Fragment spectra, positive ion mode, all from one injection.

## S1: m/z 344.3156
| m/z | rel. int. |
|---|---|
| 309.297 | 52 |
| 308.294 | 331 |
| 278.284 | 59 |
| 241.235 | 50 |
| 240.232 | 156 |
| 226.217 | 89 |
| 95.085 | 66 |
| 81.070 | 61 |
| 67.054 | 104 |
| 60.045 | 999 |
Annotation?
Likely formula C20H41NO3 ([M+H]+, ion C20H42NO3+). RT = 344 s.
Peaks:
  m/z 308.294 C20H38NO+ (2 H2O lost)
  m/z 278.284 C19H36N+ (CH6O3 lost)
  m/z 240.232 C15H30NO+
  m/z 226.217 C14H28NO+
  m/z 95.085 C7H11+
  m/z 81.070 C6H9+
  m/z 67.054 C5H7+
  m/z 60.045 C2H6NO+

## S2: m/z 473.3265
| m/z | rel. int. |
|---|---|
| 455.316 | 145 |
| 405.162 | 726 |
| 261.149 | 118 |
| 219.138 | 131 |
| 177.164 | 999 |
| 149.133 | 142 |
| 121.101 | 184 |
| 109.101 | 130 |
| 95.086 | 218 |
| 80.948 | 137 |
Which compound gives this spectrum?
Likely formula C29H44O5 ([M+H]+, ion C29H45O5+). RT = 344 s.
Peaks:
  m/z 455.316 C29H43O4+ (H2O lost)
  m/z 261.149 C16H21O3+
  m/z 219.138 C14H19O2+
  m/z 177.164 C13H21+
  m/z 149.133 C11H17+
  m/z 121.101 C9H13+
  m/z 109.101 C8H13+
  m/z 95.086 C7H11+

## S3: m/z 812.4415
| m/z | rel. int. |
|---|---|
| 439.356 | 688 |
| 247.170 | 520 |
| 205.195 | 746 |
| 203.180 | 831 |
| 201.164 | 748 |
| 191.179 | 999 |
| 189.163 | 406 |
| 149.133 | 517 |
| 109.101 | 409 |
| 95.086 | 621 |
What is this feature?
Likely formula C41H62O15 ([M+NH4]+, ion C41H66NO15+). RT = 348 s.
Peaks:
  m/z 439.356 C30H47O2+
  m/z 247.170 C16H23O2+
  m/z 205.195 C15H25+
  m/z 203.180 C15H23+
  m/z 201.164 C15H21+
  m/z 191.179 C14H23+
  m/z 189.163 C14H21+
  m/z 149.133 C11H17+
  m/z 109.101 C8H13+
  m/z 95.086 C7H11+
Ranked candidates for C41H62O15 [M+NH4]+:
  Betavulgaroside IV, CC1(C)CCC2(C(=O)O)CCC3(C)C(=CCC4C5(C)CCC(OC6OC(C(=O)O)C(O)C(OC(OCC(=O)O)C(O)C(=O)O)C6O)C(C)(C)C5CCC43C)C2C1: 0.43
  CC1C(OC2OC(C(=O)O)C(O)C(O)C2OC2OC(C(=O)O)C(O)C(O)C2O)CCC2(C)C1CCC1(C)C2CC=C2C3CC(C)(C(=O)O)CCC3(C)CCC21C: 0.07
  other: 0.50

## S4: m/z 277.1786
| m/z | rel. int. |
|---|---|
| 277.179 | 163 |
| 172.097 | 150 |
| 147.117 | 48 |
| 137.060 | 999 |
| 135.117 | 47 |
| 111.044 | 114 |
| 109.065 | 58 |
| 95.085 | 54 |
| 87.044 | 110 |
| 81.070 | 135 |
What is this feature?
The ion is C17H25O3+. RT = 349 s.
Peaks:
  m/z 277.179 C17H25O3+ precursor
  m/z 147.117 C11H15+
  m/z 137.060 C8H9O2+
  m/z 135.117 C10H15+
  m/z 111.044 C6H7O2+
  m/z 109.065 C7H9O+
  m/z 95.085 C7H11+
  m/z 87.044 C4H7O2+
  m/z 81.070 C6H9+

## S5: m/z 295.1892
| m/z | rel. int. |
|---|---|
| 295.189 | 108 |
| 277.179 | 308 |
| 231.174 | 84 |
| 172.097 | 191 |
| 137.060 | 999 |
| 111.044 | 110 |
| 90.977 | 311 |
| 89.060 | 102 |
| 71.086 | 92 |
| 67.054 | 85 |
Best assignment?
The ion is C17H27O4+. RT = 349 s.
Peaks:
  m/z 295.189 C17H27O4+ precursor
  m/z 277.179 C17H25O3+ (H2O lost)
  m/z 231.174 C16H23O+ (CH2O2 + H2O lost)
  m/z 137.060 C8H9O2+
  m/z 111.044 C6H7O2+
  m/z 71.086 C5H11+
  m/z 67.054 C5H7+

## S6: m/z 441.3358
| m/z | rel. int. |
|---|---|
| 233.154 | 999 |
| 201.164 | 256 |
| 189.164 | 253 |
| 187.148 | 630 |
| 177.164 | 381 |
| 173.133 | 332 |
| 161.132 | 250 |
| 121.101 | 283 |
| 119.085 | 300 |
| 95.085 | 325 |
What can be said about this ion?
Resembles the [M+H-2H2O]+ spectrum of Obeticholic acid (CCC1C(O)C2C3CCC(C(C)CCC(=O)O)C3(C)CCC2C2(C)CCC(O)CC12, m/z 385.3101); the precursor differs by +C3H4O. That gives C29H45O3+. Treat the relationship as a lead only. RT = 352 s.
Peaks:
  m/z 233.154 C15H21O2+
  m/z 201.164 C15H21+
  m/z 189.164 C14H21+
  m/z 187.148 C14H19+
  m/z 177.164 C13H21+
  m/z 173.133 C13H17+
  m/z 161.132 C12H17+
  m/z 121.101 C9H13+
  m/z 119.085 C9H11+
  m/z 95.085 C7H11+

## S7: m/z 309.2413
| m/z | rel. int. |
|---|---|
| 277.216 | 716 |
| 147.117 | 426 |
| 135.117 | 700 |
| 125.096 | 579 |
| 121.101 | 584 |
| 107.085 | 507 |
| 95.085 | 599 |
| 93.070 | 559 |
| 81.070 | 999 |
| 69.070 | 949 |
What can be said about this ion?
The ion is C19H33O3+. RT = 357 s.
Peaks:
  m/z 277.216 C18H29O2+ (CH4O lost)
  m/z 147.117 C11H15+
  m/z 135.117 C10H15+
  m/z 125.096 C8H13O+
  m/z 121.101 C9H13+
  m/z 107.085 C8H11+
  m/z 95.085 C7H11+
  m/z 93.070 C7H9+
  m/z 81.070 C6H9+
  m/z 69.070 C5H9+

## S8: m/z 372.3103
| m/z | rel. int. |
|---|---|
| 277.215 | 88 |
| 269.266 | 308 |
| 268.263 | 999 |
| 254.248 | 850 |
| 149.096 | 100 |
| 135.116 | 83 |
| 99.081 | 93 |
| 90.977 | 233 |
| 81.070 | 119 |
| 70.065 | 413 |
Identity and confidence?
The ion is C21H42NO4+. RT = 359 s.
Peaks:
  m/z 268.263 C17H34NO+
  m/z 254.248 C16H32NO+
  m/z 149.096 C10H13O+
  m/z 135.116 C10H15+
  m/z 99.081 C6H11O+
  m/z 81.070 C6H9+
  m/z 70.065 C4H8N+

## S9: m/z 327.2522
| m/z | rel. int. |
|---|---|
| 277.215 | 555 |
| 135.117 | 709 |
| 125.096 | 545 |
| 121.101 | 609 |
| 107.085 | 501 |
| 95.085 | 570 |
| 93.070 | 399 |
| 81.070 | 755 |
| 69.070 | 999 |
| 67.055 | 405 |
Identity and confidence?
The ion is C19H35O4+. RT = 359 s.
Peaks:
  m/z 277.215 C18H29O2+ (CH6O2 lost)
  m/z 135.117 C10H15+
  m/z 125.096 C8H13O+
  m/z 121.101 C9H13+
  m/z 107.085 C8H11+
  m/z 95.085 C7H11+
  m/z 93.070 C7H9+
  m/z 81.070 C6H9+
  m/z 69.070 C5H9+
  m/z 67.055 C5H7+

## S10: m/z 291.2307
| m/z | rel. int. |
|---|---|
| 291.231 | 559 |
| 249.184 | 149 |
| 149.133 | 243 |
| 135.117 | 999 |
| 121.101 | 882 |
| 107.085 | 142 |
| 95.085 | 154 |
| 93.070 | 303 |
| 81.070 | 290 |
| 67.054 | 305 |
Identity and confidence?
The ion is C19H31O2+. RT = 360 s.
Peaks:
  m/z 291.231 C19H31O2+ precursor
  m/z 249.184 C16H25O2+ (C3H6 lost)
  m/z 149.133 C11H17+
  m/z 135.117 C10H15+
  m/z 121.101 C9H13+
  m/z 107.085 C8H11+
  m/z 95.085 C7H11+
  m/z 93.070 C7H9+
  m/z 81.070 C6H9+
  m/z 67.054 C5H7+

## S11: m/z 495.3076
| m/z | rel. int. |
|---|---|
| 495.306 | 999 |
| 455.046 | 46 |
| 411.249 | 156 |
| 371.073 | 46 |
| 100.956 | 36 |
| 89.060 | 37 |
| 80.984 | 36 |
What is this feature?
The ion is C29H44NaO5+. Another ion of the same compound would help confirm this. RT = 362 s.
Peaks:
  m/z 495.306 C29H44NaO5+ precursor
  m/z 411.249 C24H36NaO4+ (C5H8O lost)

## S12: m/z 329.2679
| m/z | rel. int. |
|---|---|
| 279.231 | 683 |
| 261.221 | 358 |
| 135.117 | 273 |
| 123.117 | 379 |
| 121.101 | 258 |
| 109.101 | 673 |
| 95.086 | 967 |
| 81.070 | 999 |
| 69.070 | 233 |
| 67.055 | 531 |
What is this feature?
Likely formula C19H36O4 ([M+H]+, ion C19H37O4+). RT = 374 s.
Peaks:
  m/z 279.231 C18H31O2+ (CH6O2 lost)
  m/z 261.221 C18H29O+ (CH8O3 lost)
  m/z 135.117 C10H15+
  m/z 123.117 C9H15+
  m/z 121.101 C9H13+
  m/z 109.101 C8H13+
  m/z 95.086 C7H11+
  m/z 81.070 C6H9+
  m/z 69.070 C5H9+
  m/z 67.055 C5H7+

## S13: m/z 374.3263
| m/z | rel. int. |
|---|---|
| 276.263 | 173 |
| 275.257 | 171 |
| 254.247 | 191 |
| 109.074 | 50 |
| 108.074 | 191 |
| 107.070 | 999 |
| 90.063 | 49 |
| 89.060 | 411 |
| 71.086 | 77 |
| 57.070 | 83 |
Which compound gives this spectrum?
The ion is C21H44NO4+. RT = 374 s.
Peaks:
  m/z 254.247 C16H32NO+
  m/z 107.070 C4H11O3+
  m/z 71.086 C5H11+
  m/z 57.070 C4H9+

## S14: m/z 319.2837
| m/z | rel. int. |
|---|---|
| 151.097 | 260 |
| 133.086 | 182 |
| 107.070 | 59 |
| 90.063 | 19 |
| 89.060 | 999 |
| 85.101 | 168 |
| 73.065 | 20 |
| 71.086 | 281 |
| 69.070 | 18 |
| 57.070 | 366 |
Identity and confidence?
[M+H]+, C18H38O4, CCCCCCCCCCCCOCCOCCOCCO, Triethylene Glycol Monododecyl Ether [level 2] Branching and double-bond position are not determined by this spectrum. RT = 381 s.
Peaks:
  m/z 151.097 C6H15O4+
  m/z 107.070 C4H11O3+
  m/z 85.101 C6H13+
  m/z 73.065 C4H9O+
  m/z 71.086 C5H11+
  m/z 57.070 C4H9+

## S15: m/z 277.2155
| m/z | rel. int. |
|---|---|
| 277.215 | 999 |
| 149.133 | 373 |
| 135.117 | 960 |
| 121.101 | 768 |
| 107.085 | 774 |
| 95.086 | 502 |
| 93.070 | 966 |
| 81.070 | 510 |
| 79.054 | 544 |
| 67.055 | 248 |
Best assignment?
C18H30O3, seen as [M+H-H2O]+: FA 18:3;O. RT = 383 s.
Peaks:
  m/z 277.215 C18H29O2+ precursor
  m/z 149.133 C11H17+
  m/z 135.117 C10H15+
  m/z 121.101 C9H13+
  m/z 107.085 C8H11+
  m/z 95.086 C7H11+
  m/z 93.070 C7H9+
  m/z 81.070 C6H9+
  m/z 79.054 C6H7+
  m/z 67.055 C5H7+

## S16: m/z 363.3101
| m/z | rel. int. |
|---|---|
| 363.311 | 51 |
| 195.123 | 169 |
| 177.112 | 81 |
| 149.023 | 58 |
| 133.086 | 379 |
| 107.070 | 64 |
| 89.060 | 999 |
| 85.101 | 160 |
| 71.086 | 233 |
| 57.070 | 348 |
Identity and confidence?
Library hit: 3,6,9,12-Tetraoxatetracosan-1-ol; C20H42O5; [M+H]+; CCCCCCCCCCCCOCCOCCOCCOCCO. Chain, branch and double-bond positions are not determined. RT = 385 s.
Peaks:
  m/z 363.311 C20H43O5+ precursor
  m/z 195.123 C8H19O5+
  m/z 107.070 C4H11O3+
  m/z 85.101 C6H13+
  m/z 71.086 C5H11+
  m/z 57.070 C4H9+

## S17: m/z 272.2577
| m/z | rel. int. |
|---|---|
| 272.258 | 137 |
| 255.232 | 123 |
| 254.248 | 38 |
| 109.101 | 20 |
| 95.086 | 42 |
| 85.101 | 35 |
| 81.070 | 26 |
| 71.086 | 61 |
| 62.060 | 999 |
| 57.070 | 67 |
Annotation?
C16H33NO2, seen as [M+H]+. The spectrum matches Myristoyl Ethanolamide, CCCCCCCCCCCCCC(=O)NCCO (MSI level 2). Shorthand NAE 14:0. Chain, branch and double-bond positions are not determined. RT = 387 s.
Peaks:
  m/z 272.258 C16H34NO2+ precursor
  m/z 254.248 C16H32NO+ (H2O lost)
  m/z 95.086 C7H11+
  m/z 85.101 C6H13+
  m/z 81.070 C6H9+
  m/z 71.086 C5H11+
  m/z 62.060 C2H8NO+
  m/z 57.070 C4H9+

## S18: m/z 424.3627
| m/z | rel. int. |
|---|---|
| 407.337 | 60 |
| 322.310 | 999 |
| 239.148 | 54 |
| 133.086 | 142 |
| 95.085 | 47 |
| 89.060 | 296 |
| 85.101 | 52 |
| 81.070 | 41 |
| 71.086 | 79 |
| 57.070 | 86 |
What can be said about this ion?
The ion is C22H50NO6+. RT = 388 s.
Peaks:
  m/z 407.337 C22H47O6+ (NH3 lost)
  m/z 322.310 C21H40NO+
  m/z 239.148 C10H23O6+
  m/z 95.085 C7H11+
  m/z 85.101 C6H13+
  m/z 81.070 C6H9+
  m/z 71.086 C5H11+
  m/z 57.070 C4H9+

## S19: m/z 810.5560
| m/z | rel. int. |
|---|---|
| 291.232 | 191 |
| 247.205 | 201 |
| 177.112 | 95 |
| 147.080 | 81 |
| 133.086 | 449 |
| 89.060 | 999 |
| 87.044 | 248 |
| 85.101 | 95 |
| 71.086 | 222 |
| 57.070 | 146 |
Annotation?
Likely formula C41H76O14 ([M+NH4]+, ion C41H80NO14+). Class: Phenol ethers. RT = 405 s.
Peaks:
  m/z 291.232 C19H31O2+
  m/z 247.205 C17H27O+
  m/z 177.112 C8H17O4+
  m/z 147.080 C10H11O+
  m/z 133.086 C6H13O3+
  m/z 89.060 C4H9O2+
  m/z 87.044 C4H7O2+
  m/z 85.101 C6H13+
  m/z 71.086 C5H11+
  m/z 57.070 C4H9+
Ranked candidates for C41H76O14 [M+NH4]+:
  CCCCCCCCCc1ccc(OCCOCCOCCOCCOCCOCCOCCOCCOCCOCCOCCOCCOCCO)cc1: 0.46
  CCCCCCC(C)(C)c1ccc(OCCOCCOCCOCCOCCOCCOCCOCCOCCOCCOCCOCCOCCO)cc1: 0.07
  CCC(C)CCC(CC)c1ccc(OCCOCCOCCOCCOCCOCCOCCOCCOCCOCCOCCOCCOCCO)cc1: 0.05
  CCCCCC(C)(CC)c1ccc(OCCOCCOCCOCCOCCOCCOCCOCCOCCOCCOCCOCCOCCO)cc1: 0.04
  other: 0.38

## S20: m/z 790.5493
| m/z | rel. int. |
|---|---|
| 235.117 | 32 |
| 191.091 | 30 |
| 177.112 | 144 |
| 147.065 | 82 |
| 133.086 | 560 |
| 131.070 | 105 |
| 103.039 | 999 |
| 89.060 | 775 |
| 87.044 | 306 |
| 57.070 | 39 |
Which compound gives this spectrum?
Likely formula C38H76O15 ([M+NH4]+, ion C38H80NO15+). RT = 410 s.
Peaks:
  m/z 177.112 C8H17O4+
  m/z 147.065 C6H11O4+
  m/z 133.086 C6H13O3+
  m/z 131.070 C6H11O3+
  m/z 103.039 C4H7O3+
  m/z 89.060 C4H9O2+
  m/z 87.044 C4H7O2+
Ranked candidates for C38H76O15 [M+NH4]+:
  CCCCCCCCCCCCOCCOCCOCCOCCOCCOCCOCCOCCOCCOCCOCCOCCOCC(=O)O: 0.44
  CCCCCCCCCCCCOCCOCCOC(=O)COCCOCCOCCOCCOCCOCCOCCOCCOCCOCCO (in silico): 0.05
  other: 0.51

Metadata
Source: Mus musculus
Acquired on: Q Exactive
Preparation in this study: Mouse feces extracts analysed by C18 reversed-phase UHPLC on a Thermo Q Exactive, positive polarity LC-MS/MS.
Run details: material: feces; medium: normal chow diet; genotype: ob/ob leptin-deficient
Title: SEED - Fpr1
